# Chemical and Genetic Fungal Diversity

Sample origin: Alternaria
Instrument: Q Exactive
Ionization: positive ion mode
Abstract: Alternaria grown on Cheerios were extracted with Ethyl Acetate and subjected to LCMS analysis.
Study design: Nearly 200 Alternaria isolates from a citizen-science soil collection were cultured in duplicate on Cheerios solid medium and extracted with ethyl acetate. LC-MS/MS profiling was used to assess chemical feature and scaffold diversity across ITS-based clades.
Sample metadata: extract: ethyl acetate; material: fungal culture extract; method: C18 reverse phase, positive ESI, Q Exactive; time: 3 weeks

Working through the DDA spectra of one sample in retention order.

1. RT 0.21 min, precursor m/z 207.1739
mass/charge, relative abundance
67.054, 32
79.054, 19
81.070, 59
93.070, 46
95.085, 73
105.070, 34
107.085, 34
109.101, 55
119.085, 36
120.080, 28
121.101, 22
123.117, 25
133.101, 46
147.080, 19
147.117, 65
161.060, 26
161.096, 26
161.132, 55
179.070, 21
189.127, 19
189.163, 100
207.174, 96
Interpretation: Level 4: C14H23O+.
Peak formulas, by exact mass: 67.054: C5H7+; 79.054: C6H7+; 81.070: C6H9+; 93.070: C7H9+; 95.085: C7H11+; 105.070: C8H9+; 107.085: C8H11+; 109.101: C8H13+; 119.085: C9H11+; 123.117: C9H15+; 133.101: C10H13+; 147.117: C11H15+; 161.132: C12H17+; 189.163: C14H21+; 207.174: C14H23O+ precursor

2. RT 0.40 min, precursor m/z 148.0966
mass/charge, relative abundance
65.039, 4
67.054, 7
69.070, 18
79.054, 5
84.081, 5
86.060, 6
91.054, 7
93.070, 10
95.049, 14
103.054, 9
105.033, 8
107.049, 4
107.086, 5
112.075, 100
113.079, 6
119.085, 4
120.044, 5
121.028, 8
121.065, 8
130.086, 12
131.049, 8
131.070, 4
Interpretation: The ion is C6H14NO3+. Estimated probability 1.00.
Peak formulas, by exact mass: 67.054: C5H7+; 69.070: C5H9+; 84.081: C5H10N+; 86.060: C4H8NO+; 95.049: C6H7O+; 112.075: C6H10NO+; 130.086: C6H12NO2+

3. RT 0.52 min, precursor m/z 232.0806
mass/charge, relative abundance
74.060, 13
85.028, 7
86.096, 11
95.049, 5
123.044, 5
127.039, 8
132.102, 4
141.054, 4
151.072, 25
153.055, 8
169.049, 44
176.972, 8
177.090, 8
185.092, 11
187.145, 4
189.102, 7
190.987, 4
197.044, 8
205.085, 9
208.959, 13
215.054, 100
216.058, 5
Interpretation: Likely formula C9H10O6 ([M+NH4]+, ion C9H14NO6+). Estimated probability 0.97.
Peak formulas, by exact mass: 85.028: C4H5O2+; 95.049: C6H7O+; 123.044: C7H7O2+; 127.039: C6H7O3+; 141.054: C7H9O3+; 153.055: C8H9O3+; 169.049: C8H9O4+; 197.044: C9H9O5+; 215.054: C9H11O6+

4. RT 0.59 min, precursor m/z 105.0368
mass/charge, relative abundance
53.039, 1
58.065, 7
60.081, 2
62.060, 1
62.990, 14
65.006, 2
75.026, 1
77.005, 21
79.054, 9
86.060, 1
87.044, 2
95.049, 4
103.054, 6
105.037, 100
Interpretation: Likely formula C4H8OS ([M+H]+, ion C4H9OS+). Estimated probability 0.96.
Chance of each structure for C4H8OS [M+H]+: tetrahydrothiophene 1-oxide, O=S1CCCC1: 26%; something else: 74%
Peak formulas, by exact mass: 53.039: C4H5+; 62.990: CH3OS+; 65.006: CH5OS+; 75.026: C3H7S+; 77.005: C2H5OS+; 105.037: C4H9OS+ precursor

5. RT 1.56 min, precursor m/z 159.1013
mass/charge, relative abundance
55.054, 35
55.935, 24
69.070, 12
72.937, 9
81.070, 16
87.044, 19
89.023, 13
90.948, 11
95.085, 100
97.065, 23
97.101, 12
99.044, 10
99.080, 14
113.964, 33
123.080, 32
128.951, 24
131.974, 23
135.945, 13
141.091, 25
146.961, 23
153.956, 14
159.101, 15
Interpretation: Likely formula C8H14O3 ([M+H]+, ion C8H15O3+). Estimated probability 0.98.
Peak formulas, by exact mass: 55.054: C4H7+; 69.070: C5H9+; 81.070: C6H9+; 87.044: C4H7O2+; 89.023: C3H5O3+; 95.085: C7H11+; 97.065: C6H9O+; 97.101: C7H13+; 99.044: C5H7O2+; 99.080: C6H11O+; 123.080: C8H11O+; 141.091: C8H13O2+; 159.101: C8H15O3+ precursor

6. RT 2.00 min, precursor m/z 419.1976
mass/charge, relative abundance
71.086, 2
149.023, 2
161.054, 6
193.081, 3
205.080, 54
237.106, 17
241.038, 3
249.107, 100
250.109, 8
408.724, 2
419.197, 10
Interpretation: Not annotated.

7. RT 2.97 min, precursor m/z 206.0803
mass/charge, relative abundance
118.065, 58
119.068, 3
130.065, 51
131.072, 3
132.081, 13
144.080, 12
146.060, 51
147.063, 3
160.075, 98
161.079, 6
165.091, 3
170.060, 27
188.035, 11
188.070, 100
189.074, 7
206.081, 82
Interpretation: [M+H]+ of Indolelactic acid (C11H11NO3); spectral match. O=C(O)C(O)Cc1c[nH]c2ccccc12 A positional isomer or stereoisomer could give the same spectrum.
Peak formulas, by exact mass: 118.065: C8H8N+ (*c1c[nH]c2ccccc12); 130.065: C9H8N+ indolylmethyl (quinolinium); 132.081: C9H10N+ (*Cc1c[nH]c2ccccc12); 144.080: C10H10N+; 146.060: C9H8NO+; 160.075: C10H10NO+; 170.060: C11H8NO+; 188.070: C11H10NO2+; 206.081: C11H12NO3+ precursor

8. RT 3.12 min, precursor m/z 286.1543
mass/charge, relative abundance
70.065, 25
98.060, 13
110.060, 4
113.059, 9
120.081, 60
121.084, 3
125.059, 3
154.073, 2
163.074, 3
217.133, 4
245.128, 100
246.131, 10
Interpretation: Best ion formula, uncertain: C16H20N3O2+. Estimated probability 0.79.
Peak formulas, by exact mass: 70.065: C4H8N+; 98.060: C5H8NO+; 110.060: C6H8NO+; 113.059: C6H9O2+; 120.081: C8H10N+; 217.133: C13H17N2O+; 245.128: C14H17N2O2+

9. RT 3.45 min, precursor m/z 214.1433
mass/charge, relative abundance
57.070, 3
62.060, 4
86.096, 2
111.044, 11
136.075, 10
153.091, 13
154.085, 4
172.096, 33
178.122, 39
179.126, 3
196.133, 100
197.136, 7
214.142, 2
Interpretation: Likely formula C11H19NO3 ([M+H]+, ion C11H20NO3+). Estimated probability 0.90.
Peak formulas, by exact mass: 111.044: C6H7O2+; 136.075: C8H10NO+; 153.091: C9H13O2+; 172.096: C8H14NO3+; 178.122: C11H16NO+; 196.133: C11H18NO2+; 214.142: C11H20NO3+ precursor

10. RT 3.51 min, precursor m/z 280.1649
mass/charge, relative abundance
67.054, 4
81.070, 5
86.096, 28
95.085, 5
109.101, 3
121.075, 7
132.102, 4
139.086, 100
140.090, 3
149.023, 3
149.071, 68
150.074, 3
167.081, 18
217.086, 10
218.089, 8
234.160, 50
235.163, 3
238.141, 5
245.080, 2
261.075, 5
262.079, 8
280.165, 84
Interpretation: Likely formula C14H21N3O3 ([M+H]+, ion C14H22N3O3+). Estimated probability 0.86.
Peak formulas, by exact mass: 81.070: C6H9+; 86.096: C5H12N+; 95.085: C7H11+; 121.075: C7H9N2+; 132.102: C6H14NO2+; 139.086: C7H11N2O+; 149.071: C8H9N2O+; 167.081: C8H11N2O2+; 234.160: C13H20N3O+; 280.165: C14H22N3O3+ precursor

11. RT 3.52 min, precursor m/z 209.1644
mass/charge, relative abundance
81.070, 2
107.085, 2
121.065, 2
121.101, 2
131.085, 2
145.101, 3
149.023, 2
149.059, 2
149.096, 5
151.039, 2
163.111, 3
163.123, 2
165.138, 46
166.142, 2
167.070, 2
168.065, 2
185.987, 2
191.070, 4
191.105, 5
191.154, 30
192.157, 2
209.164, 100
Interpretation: Best ion formula, uncertain: C12H21N2O+. Estimated probability 0.59.
Peak formulas, by exact mass: 81.070: C6H9+; 107.085: C8H11+; 121.065: C8H9O+; 131.085: C10H11+; 145.101: C11H13+; 149.096: C10H13O+; 163.111: C11H15O+; 163.123: C10H15N2+; 165.138: C10H17N2+; 191.154: C12H19N2+; 209.164: C12H21N2O+ precursor

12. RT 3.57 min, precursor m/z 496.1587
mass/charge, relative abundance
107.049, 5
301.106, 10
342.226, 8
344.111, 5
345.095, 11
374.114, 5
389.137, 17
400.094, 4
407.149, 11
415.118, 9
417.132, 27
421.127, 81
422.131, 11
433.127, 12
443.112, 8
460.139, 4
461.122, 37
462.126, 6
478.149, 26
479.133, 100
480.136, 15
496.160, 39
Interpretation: The ion is C26H26NO9+. Estimated probability 0.93.
Peak formulas, by exact mass: 107.049: C7H7O+; 301.106: C17H17O5+; 344.111: C18H18NO6+; 345.095: C18H17O7+; 389.137: C24H21O5+; 407.149: C24H23O6+; 415.118: C25H19O6+; 417.132: C25H21O6+; 421.127: C24H21O7+; 433.127: C25H21O7+; 443.112: C26H19O7+; 460.139: C26H22NO7+; 461.122: C26H21O8+; 478.149: C26H24NO8+; 479.133: C26H23O9+; 496.160: C26H26NO9+ precursor

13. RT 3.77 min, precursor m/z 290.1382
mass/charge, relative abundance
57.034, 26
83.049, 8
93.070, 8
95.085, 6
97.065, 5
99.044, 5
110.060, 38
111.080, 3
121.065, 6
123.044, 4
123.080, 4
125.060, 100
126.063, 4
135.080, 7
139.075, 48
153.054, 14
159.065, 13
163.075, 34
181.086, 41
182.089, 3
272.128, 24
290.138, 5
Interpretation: Likely formula C16H19NO4 ([M+H]+, ion C16H20NO4+). Estimated probability 0.83.
Peak formulas, by exact mass: 57.034: C3H5O+; 83.049: C5H7O+; 93.070: C7H9+; 95.085: C7H11+; 97.065: C6H9O+; 99.044: C5H7O2+; 110.060: C6H8NO+; 121.065: C8H9O+; 125.060: C7H9O2+; 135.080: C9H11O+; 139.075: C8H11O2+; 153.054: C8H9O3+; 159.065: C7H11O4+; 163.075: C10H11O2+; 181.086: C10H13O3+; 272.128: C16H18NO3+; 290.138: C16H20NO4+ precursor

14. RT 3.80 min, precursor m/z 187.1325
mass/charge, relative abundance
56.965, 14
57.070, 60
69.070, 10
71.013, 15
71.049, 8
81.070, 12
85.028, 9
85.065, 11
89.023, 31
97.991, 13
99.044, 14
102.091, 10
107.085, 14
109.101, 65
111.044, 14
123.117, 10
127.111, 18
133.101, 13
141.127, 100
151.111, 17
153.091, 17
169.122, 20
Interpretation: Likely formula C10H18O3 ([M+H]+, ion C10H19O3+). Estimated probability 0.97.
Peak formulas, by exact mass: 57.070: C4H9+; 69.070: C5H9+; 71.013: C3H3O2+; 71.049: C4H7O+; 81.070: C6H9+; 85.028: C4H5O2+; 85.065: C5H9O+; 89.023: C3H5O3+; 99.044: C5H7O2+; 107.085: C8H11+; 109.101: C8H13+; 123.117: C9H15+; 127.111: C8H15O+; 133.101: C10H13+; 141.127: C9H17O+; 151.111: C10H15O+; 153.091: C9H13O2+; 169.122: C10H17O2+

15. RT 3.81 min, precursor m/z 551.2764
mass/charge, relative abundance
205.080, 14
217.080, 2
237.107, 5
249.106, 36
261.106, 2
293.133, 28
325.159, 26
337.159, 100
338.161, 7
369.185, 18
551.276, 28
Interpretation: No annotation.

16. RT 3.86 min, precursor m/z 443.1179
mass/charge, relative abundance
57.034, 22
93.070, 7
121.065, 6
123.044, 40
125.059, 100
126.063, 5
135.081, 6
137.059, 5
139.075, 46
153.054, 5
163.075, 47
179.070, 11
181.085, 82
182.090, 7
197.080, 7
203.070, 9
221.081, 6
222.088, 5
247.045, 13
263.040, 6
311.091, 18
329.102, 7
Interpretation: Level 4: C19H23O12+.
Peak formulas, by exact mass: 57.034: C3H5O+; 93.070: C7H9+; 121.065: C8H9O+; 123.044: C7H7O2+; 125.059: C7H9O2+; 135.081: C9H11O+; 137.059: C8H9O2+; 139.075: C8H11O2+; 153.054: C8H9O3+; 163.075: C10H11O2+; 179.070: C10H11O3+; 181.085: C10H13O3+; 197.080: C10H13O4+; 203.070: C12H11O3+; 221.081: C12H13O4+; 247.045: C9H11O8+; 263.040: C9H11O9+; 311.091: C18H15O5+; 329.102: C18H17O6+

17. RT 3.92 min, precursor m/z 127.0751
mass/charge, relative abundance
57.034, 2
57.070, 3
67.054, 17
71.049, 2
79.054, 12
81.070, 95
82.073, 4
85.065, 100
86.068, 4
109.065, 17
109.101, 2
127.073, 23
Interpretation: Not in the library, but it fragments like Benzyl alcohol (OCc1ccccc1) offset by +18.0106 = +H2O. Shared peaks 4, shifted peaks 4. Ion formula C7H11O2+. Probably water added: a hydrated form, or a less dehydrated ion of the same compound; the site is not known. The scaffold is a hypothesis.
Peak formulas, by exact mass: 67.054: C5H7+; 71.049: C4H7O+; 79.054: C6H7+; 81.070: C6H9+; 85.065: C5H9O+; 109.065: C7H9O+

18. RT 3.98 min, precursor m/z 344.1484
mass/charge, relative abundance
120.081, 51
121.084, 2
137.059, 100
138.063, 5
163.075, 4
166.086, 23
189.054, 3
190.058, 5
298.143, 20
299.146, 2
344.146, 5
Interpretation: Likely formula C19H21NO5 ([M+H]+, ion C19H22NO5+). Estimated probability 0.98.
Peak formulas, by exact mass: 120.081: C8H10N+; 137.059: C8H9O2+; 163.075: C10H11O2+; 166.086: C9H12NO2+; 298.143: C18H20NO3+; 344.146: C19H22NO5+ precursor

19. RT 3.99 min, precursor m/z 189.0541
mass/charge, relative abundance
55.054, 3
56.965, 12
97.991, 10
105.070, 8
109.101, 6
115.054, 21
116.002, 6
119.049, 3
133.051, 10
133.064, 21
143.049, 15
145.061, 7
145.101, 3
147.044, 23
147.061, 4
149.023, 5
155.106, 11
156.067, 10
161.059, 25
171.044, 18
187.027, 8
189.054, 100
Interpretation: The ion is C11H9O3+. Estimated probability 1.00.
Peak formulas, by exact mass: 105.070: C8H9+; 115.054: C9H7+; 119.049: C8H7O+; 133.064: C9H9O+; 143.049: C10H7O+; 147.044: C9H7O2+; 149.023: C8H5O3+; 161.059: C10H9O2+; 171.044: C11H7O2+; 189.054: C11H9O3+ precursor

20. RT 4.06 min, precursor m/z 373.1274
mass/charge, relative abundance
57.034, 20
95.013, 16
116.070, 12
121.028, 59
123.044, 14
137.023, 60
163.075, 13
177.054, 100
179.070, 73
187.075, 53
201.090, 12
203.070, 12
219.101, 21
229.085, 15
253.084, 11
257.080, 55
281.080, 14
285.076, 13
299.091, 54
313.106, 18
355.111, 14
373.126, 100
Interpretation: Best ion formula, uncertain: C20H21O7+. Estimated probability 0.70.
Peak formulas, by exact mass: 57.034: C3H5O+; 95.013: C5H3O2+; 121.028: C7H5O2+; 123.044: C7H7O2+; 137.023: C7H5O3+; 163.075: C10H11O2+; 177.054: C10H9O3+; 179.070: C10H11O3+; 187.075: C12H11O2+; 201.090: C13H13O2+; 203.070: C12H11O3+; 219.101: C13H15O3+; 229.085: C14H13O3+; 253.084: C16H13O3+; 257.080: C15H13O4+; 281.080: C17H13O4+; 285.076: C16H13O5+; 299.091: C17H15O5+; 313.106: C18H17O5+; 373.126: C20H21O7+ precursor

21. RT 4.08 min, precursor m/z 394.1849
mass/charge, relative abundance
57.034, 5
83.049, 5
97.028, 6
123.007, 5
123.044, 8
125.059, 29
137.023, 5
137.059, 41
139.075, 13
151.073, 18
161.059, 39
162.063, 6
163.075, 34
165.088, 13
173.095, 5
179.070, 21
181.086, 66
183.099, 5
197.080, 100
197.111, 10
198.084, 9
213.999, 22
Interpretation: The ion is C20H28NO7+. Estimated probability 0.95.
Peak formulas, by exact mass: 57.034: C3H5O+; 83.049: C5H7O+; 97.028: C5H5O2+; 123.044: C7H7O2+; 125.059: C7H9O2+; 137.023: C7H5O3+; 137.059: C8H9O2+; 139.075: C8H11O2+; 161.059: C10H9O2+; 163.075: C10H11O2+; 173.095: C12H13O+; 179.070: C10H11O3+; 181.086: C10H13O3+; 197.080: C10H13O4+; 213.999: C7H4NO7+

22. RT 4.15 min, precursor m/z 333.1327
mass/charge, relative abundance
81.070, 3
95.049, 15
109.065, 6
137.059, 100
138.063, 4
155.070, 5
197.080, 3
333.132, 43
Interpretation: Likely formula C18H20O6 ([M+H]+, ion C18H21O6+). Estimated probability 0.83.
Peak formulas, by exact mass: 95.049: C6H7O+; 109.065: C7H9O+; 137.059: C8H9O2+; 155.070: C8H11O3+; 333.132: C18H21O6+ precursor

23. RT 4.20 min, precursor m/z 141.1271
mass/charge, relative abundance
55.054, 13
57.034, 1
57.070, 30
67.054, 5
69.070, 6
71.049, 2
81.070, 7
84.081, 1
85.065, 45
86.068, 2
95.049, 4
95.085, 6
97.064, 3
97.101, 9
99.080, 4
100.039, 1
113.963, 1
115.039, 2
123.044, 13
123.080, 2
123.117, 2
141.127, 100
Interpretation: The ion is C9H17O+. Estimated probability 1.00.
Peak formulas, by exact mass: 55.054: C4H7+; 57.070: C4H9+; 67.054: C5H7+; 69.070: C5H9+; 71.049: C4H7O+; 81.070: C6H9+; 85.065: C5H9O+; 95.085: C7H11+; 97.064: C6H9O+; 97.101: C7H13+; 99.080: C6H11O+; 141.127: C9H17O+ precursor

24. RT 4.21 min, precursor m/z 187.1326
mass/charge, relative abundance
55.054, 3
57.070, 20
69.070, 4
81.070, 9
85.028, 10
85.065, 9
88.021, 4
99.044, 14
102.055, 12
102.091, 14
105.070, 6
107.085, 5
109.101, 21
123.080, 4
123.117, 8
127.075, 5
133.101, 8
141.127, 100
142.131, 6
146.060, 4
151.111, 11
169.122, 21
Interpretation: Likely formula C10H18O3 ([M+H]+, ion C10H19O3+). Estimated probability 0.97.
Peak formulas, by exact mass: 57.070: C4H9+; 69.070: C5H9+; 81.070: C6H9+; 85.028: C4H5O2+; 85.065: C5H9O+; 99.044: C5H7O2+; 105.070: C8H9+; 107.085: C8H11+; 109.101: C8H13+; 123.117: C9H15+; 127.075: C7H11O2+; 133.101: C10H13+; 141.127: C9H17O+; 151.111: C10H15O+; 169.122: C10H17O2+

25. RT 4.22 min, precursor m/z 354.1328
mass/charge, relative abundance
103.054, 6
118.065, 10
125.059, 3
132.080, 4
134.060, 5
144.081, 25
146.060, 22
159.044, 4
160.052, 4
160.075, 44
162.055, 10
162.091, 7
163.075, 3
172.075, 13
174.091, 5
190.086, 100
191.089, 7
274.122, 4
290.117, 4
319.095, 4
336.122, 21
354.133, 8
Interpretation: The ion is C20H20NO5+. Estimated probability 0.99.
Peak formulas, by exact mass: 103.054: C8H7+; 118.065: C8H8N+; 132.080: C9H10N+; 134.060: C8H8NO+; 144.081: C10H10N+; 146.060: C9H8NO+; 160.075: C10H10NO+; 162.055: C9H8NO2+; 162.091: C10H12NO+; 172.075: C11H10NO+; 174.091: C11H12NO+; 190.086: C11H12NO2+; 290.117: C19H16NO2+; 336.122: C20H18NO4+; 354.133: C20H20NO5+ precursor
